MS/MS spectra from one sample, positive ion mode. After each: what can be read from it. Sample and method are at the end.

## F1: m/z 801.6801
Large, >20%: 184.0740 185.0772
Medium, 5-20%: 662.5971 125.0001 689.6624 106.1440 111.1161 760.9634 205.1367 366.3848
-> Level 3: SM 41:1;O2 | C46H93N2O6P | [M+H]+. RT = 530 s

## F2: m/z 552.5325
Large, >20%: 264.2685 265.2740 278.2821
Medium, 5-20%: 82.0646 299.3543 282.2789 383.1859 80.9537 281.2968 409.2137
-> ceramide; Cer 18:1;O2/17:0; C35H69NO3; [M+H]+. RT = 550 s

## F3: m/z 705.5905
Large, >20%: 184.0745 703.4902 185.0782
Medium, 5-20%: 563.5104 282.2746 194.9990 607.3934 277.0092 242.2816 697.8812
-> [M+H]+ of SM 34:0;O2, C39H81N2O6P (rule-based lipid annotation). RT = 571 s

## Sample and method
Study organism: Homo sapiens
Instrument: maXis
Preparation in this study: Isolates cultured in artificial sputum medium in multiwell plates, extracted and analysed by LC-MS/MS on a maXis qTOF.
Medium: artificial sputum medium
Material: culture
Project: CF Strains ASM Media
